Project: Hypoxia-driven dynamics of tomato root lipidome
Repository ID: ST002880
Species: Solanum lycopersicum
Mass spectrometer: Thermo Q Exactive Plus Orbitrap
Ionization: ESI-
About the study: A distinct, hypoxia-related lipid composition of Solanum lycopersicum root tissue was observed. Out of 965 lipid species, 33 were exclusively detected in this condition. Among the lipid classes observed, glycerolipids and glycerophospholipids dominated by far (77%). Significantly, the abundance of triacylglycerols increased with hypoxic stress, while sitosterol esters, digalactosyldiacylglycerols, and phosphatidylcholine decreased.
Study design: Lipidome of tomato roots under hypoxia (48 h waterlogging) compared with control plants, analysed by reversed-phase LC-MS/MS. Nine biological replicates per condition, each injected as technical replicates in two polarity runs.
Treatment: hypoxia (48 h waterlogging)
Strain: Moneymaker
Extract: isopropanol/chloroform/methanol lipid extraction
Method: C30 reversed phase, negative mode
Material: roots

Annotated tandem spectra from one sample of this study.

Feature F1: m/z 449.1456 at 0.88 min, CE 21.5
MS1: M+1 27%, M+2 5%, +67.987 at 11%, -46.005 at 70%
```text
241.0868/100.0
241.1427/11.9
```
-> Composition C22H25O10-; not identified further.
Peaks: m/z 241.0868 C15H13O3-

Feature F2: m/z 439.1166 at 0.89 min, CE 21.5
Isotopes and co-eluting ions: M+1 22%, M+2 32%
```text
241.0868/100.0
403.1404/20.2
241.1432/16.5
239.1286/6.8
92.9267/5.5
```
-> Likely formula C21H24O8 ([M+Cl]-, ion C21H24ClO8-).
Peaks: m/z 239.1286 C13H19O4- (loss of C8H5ClO4); m/z 241.0868 C15H13O3- (loss of C6H11ClO5); m/z 403.1404 C21H23O8- (loss of HCl)

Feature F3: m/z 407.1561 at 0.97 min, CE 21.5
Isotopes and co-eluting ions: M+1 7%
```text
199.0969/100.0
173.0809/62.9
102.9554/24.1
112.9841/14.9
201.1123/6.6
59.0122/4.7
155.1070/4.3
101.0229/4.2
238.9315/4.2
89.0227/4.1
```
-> Likely formula C16H26O9 ([M+HCOO]-, ion C17H27O11-).
Peaks: m/z 155.1070 C9H15O2-; m/z 173.0809 C8H13O4-; m/z 199.0969 C10H15O4-; m/z 201.1123 C10H17O4-

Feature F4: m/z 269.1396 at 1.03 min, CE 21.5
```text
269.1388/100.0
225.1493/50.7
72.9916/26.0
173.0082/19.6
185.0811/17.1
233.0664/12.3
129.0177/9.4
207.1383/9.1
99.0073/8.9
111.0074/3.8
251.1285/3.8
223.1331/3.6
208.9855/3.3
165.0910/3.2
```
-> Composition C14H21O5-; not identified further.
Peaks: m/z 185.0811 C9H13O4- (loss of C5H8O); m/z 207.1383 C13H19O2- (loss of CH2O3); m/z 223.1331 C13H19O3- (loss of CH2O2); m/z 225.1493 C13H21O3- (loss of CO2); m/z 251.1285 C14H19O4- (loss of H2O); m/z 269.1388 precursor

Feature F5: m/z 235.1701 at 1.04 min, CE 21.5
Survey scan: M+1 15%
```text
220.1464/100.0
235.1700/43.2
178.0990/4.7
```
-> Likely formula C15H24O2 ([M-H]-, ion C15H23O2-).
Peaks: m/z 220.1464 C14H20O2-•; m/z 235.1700 precursor
Possible structures for C15H24O2 [M-H]- (probability): 2,6-di-tert-butyl-4-methoxyphenol, COc1cc(C(C)(C)C)c(O)c(C(C)(C)C)c1 (0.22); 2,3-dibutyl-4-methoxyphenol, CCCCc1c(O)ccc(OC)c1CCCC (0.12); 2,5-dibutyl-4-methoxyphenol, CCCCc1cc(OC)c(CCCC)cc1O (0.09); 2,5-Di-tert-butyl-4-methoxyphenol, COc1cc(C(C)(C)C)c(O)cc1C(C)(C)C (0.09); other (0.48)

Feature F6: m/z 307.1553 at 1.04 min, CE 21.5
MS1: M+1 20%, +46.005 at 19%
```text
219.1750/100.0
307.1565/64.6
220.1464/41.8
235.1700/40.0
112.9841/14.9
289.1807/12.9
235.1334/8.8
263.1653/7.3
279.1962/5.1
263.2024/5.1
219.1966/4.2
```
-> Composition C17H23O5-; not identified further.
Peaks: m/z 219.1750 C15H23O- (loss of C2O4); m/z 220.1464 C14H20O2-•; m/z 235.1334 C14H19O3- (loss of C3H4O2); m/z 235.1700 C15H23O2- (loss of C2O3); m/z 263.1653 C16H23O3- (loss of CO2); m/z 307.1565 precursor

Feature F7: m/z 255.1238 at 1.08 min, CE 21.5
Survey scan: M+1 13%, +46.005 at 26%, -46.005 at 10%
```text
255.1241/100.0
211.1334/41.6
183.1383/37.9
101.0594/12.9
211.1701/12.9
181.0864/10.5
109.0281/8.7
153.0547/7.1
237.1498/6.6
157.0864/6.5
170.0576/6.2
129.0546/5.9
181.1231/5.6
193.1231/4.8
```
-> Composition C13H19O5-; not identified further.
Peaks: m/z 157.0864 C8H13O3- (loss of C5H6O2); m/z 170.0576 C8H10O4-•; m/z 181.0864 C10H13O3- (loss of C3H6O2); m/z 181.1231 C11H17O2- (loss of C2H2O3); m/z 183.1383 C11H19O2- (loss of C2O3); m/z 193.1231 C12H17O2- (loss of CH2O3); m/z 211.1334 C12H19O3- (loss of CO2); m/z 255.1241 precursor

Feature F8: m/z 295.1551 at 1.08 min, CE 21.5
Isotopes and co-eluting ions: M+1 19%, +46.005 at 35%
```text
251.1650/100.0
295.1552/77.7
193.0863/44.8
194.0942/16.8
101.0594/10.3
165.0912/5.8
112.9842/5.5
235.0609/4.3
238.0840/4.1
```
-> Likely formula C16H24O5 ([M-H]-, ion C16H23O5-).
Peaks: m/z 165.0912 C10H13O2- (loss of C6H10O3); m/z 193.0863 C11H13O3- (loss of C5H10O2); m/z 194.0942 C11H14O3-•; m/z 251.1650 C15H23O3- (loss of CO2); m/z 295.1552 precursor
Possible structures for C16H24O5 [M-H]- (probability): CC(C)C1OC(=O)C2C1C1CCC2(OC(=O)C(C)(C)C)O1 (0.07); CC(C)CCC(=O)C1(O)CC(=O)C(C(=O)CC(C)C)=C1O (0.05); CC1=C(O)C(O)(CC(C)C)C(=O)C(C(=O)CC(C)C)=C1O (in silico) (0.04); CC(C)CCC1=C(O)C(O)C(=O)C(C(=O)CC(C)C)=C1O (0.03); other (0.81)

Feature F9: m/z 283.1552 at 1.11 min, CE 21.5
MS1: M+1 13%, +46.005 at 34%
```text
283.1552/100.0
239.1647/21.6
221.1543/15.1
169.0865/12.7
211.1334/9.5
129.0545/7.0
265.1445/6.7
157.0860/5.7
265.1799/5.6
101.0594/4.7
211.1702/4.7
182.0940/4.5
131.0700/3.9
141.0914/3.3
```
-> Composition C15H23O5-; not identified further.
Peaks: m/z 141.0914 C8H13O2- (loss of C7H10O3); m/z 169.0865 C9H13O3- (loss of C6H10O2); m/z 182.0940 C10H14O3-•; m/z 211.1334 C12H19O3- (loss of C3H4O2); m/z 211.1702 C13H23O2- (loss of C2O3); m/z 221.1543 C14H21O2- (loss of CH2O3); m/z 239.1647 C14H23O3- (loss of CO2); m/z 265.1445 C15H21O4- (loss of H2O); m/z 283.1552 precursor

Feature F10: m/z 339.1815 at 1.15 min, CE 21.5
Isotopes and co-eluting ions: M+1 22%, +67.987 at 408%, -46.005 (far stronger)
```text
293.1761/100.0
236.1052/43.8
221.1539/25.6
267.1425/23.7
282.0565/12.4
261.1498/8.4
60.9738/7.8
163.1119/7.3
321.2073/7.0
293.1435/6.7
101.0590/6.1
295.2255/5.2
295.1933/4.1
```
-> Composition C18H27O6-; not identified further.
Peaks: m/z 163.1119 C11H15O- (loss of C7H12O5); m/z 221.1539 C14H21O2- (loss of C4H6O4); m/z 236.1052 C13H16O4-•; m/z 261.1498 C16H21O3- (loss of C2H6O3); m/z 293.1761 C17H25O4- (loss of CH2O2)

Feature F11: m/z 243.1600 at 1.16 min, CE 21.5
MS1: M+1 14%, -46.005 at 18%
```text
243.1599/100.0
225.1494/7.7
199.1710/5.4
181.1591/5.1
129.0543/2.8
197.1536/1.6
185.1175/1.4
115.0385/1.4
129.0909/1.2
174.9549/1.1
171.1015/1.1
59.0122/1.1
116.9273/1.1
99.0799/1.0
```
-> Composition C13H23O4-; not identified further. Class: Fatty Acyls.
Peaks: m/z 181.1591 C12H21O- (loss of CH2O3); m/z 185.1175 C10H17O3- (loss of C3H6O); m/z 199.1710 C12H23O2- (loss of CO2); m/z 225.1494 C13H21O3- (loss of H2O); m/z 243.1599 precursor

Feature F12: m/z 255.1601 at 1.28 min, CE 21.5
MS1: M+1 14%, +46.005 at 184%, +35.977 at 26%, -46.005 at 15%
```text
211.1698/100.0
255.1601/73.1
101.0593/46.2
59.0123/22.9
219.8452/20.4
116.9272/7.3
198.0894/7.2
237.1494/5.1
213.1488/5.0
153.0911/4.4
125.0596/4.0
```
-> Composition C14H23O4-; not identified further.
Peaks: m/z 211.1698 C13H23O2- (loss of CO2); m/z 213.1488 C12H21O3- (loss of C2H2O); m/z 237.1494 C14H21O3- (loss of H2O); m/z 255.1601 precursor

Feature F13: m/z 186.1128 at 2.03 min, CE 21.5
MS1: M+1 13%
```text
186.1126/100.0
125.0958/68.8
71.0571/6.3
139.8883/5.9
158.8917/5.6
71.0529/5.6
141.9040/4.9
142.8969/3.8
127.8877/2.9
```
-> Not annotated.

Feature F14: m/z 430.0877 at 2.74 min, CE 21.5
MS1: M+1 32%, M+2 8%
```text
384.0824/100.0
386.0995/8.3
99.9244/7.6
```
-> Unassigned.

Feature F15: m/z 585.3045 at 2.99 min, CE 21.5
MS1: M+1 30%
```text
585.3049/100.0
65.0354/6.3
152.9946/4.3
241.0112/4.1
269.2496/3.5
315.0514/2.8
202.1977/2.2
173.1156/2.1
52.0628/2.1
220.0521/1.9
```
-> [M-H]- of LPI 17:0, C26H51O12P (rule-based lipid annotation).
Peaks: m/z 220.0521 C15H8O2-•; m/z 241.0112 C6H10O8P-; m/z 585.3049 precursor

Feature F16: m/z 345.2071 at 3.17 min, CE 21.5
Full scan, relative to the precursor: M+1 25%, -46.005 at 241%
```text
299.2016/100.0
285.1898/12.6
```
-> Composition C21H29O4-; not identified further.
Peaks: m/z 299.2016 C20H27O2- (loss of CH2O2)

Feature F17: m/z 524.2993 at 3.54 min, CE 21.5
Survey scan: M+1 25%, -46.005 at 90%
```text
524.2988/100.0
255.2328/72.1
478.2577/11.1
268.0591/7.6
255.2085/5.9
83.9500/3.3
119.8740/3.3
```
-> Composition C24H47NO9P-; not identified further. Class: Glycerophospholipids.
Peaks: m/z 255.2328 C16H31O2-; m/z 268.0591 C8H15NO7P-; m/z 478.2577 C22H41NO8P- (loss of C2H6O); m/z 524.2988 precursor

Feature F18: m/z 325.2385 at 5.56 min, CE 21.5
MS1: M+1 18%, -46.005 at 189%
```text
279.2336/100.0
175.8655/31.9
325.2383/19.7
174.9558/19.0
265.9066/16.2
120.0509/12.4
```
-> Composition C19H33O4-; not identified further.
Peaks: m/z 279.2336 C18H31O2- (loss of CH2O2); m/z 325.2383 precursor

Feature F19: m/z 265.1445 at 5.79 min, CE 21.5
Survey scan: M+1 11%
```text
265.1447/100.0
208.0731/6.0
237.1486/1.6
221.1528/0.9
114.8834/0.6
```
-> Likely formula C15H22O4 ([M-H]-, ion C15H21O4-).
Peaks: m/z 208.0731 C11H12O4-•; m/z 237.1486 C14H21O3- (loss of CO); m/z 265.1447 precursor

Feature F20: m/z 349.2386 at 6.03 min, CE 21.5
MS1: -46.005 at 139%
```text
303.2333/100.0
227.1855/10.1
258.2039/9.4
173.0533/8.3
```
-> Composition C21H33O4-; not identified further.
Peaks: m/z 303.2333 C20H31O2- (loss of CH2O2)

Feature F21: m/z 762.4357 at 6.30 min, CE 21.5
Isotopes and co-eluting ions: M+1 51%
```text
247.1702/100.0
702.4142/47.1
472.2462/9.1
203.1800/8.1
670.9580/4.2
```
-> Fragments are those of a phosphatidylcholine. Mass fits PC 16:4_16:4, C40H64NO8P, as [M+HCOO]-.
Peaks: m/z 203.1800 C15H23-; m/z 247.1702 C16H23O2-; m/z 472.2462 C23H39NO7P-; m/z 702.4142 C39H61NO8P- (loss of C2H4O2)

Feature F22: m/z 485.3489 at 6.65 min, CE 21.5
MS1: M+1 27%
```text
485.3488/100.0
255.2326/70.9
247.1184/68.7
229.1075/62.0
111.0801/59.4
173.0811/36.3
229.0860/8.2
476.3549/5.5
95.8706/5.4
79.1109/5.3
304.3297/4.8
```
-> Composition C27H49O7-; not identified further. Class: Glycerolipids.
Peaks: m/z 173.0811 C8H13O4-; m/z 229.0860 C14H13O3-; m/z 229.1075 C11H17O5-; m/z 247.1184 C11H19O6-; m/z 255.2326 C16H31O2-; m/z 485.3488 precursor

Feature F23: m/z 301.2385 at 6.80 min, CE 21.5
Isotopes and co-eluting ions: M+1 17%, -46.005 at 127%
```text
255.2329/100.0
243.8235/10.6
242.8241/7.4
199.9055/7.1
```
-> Composition C17H33O4-; not identified further. Class: Fatty Acyls.
Peaks: m/z 255.2329 C16H31O2- (loss of CH2O2)

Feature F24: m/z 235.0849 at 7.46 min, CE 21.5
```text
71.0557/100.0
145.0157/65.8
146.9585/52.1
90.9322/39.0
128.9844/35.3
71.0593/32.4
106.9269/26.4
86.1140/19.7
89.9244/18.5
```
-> No confident match or formula.

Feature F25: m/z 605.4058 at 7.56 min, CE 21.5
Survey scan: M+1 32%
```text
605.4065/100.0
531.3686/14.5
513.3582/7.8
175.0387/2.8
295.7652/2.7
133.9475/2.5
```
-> Composition C35H57O8-; not identified further. Class: Cinnamic acids and derivatives.
Peaks: m/z 513.3582 C32H49O5- (loss of C3H8O3); m/z 531.3686 C32H51O6- (loss of C3H6O2); m/z 605.4065 precursor

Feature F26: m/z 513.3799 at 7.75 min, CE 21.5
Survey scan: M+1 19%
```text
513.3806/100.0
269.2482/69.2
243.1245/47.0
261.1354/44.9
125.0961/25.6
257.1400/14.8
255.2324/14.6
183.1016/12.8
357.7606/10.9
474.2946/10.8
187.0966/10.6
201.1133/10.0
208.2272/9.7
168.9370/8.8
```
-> Composition C29H53O7-; not identified further.
Peaks: m/z 187.0966 C9H15O4-; m/z 201.1133 C10H17O4-; m/z 243.1245 C12H19O5-; m/z 255.2324 C16H31O2-; m/z 257.1400 C13H21O5-; m/z 269.2482 C17H33O2-; m/z 513.3806 precursor

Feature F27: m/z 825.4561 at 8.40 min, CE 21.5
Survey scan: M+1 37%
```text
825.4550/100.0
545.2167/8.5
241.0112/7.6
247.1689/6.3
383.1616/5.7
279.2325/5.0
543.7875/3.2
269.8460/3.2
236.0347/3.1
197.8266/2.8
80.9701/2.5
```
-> Head-group and chain ions give phosphatidylinositol: PI 16:4_18:2, C43H71O13P, [M-H]-.
Peaks: m/z 241.0112 C6H10O8P-; m/z 279.2325 C18H31O2-; m/z 545.2167 C25H38O11P-; m/z 825.4550 precursor

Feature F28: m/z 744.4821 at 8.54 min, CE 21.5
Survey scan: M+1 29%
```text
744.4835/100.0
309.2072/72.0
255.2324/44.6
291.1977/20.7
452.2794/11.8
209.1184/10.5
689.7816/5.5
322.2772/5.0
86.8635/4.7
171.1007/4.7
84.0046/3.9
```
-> Likely formula C39H72NO10P ([M-H]-, ion C39H71NO10P-). Class: Glycerophospholipids.
Peaks: m/z 209.1184 C12H17O3-; m/z 255.2324 C16H31O2-; m/z 309.2072 C18H29O4-; m/z 452.2794 C21H43NO7P-; m/z 744.4835 precursor

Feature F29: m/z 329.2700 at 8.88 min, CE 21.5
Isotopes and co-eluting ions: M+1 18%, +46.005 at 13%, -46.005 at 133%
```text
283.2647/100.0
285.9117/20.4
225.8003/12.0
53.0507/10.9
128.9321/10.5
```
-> Composition C19H37O4-; not identified further. Class: Fatty Acyls.
Peaks: m/z 283.2647 C18H35O2- (loss of CH2O2)

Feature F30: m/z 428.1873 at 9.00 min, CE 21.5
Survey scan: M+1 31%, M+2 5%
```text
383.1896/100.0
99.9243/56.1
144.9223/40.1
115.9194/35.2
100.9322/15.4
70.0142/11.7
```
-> Unknown.
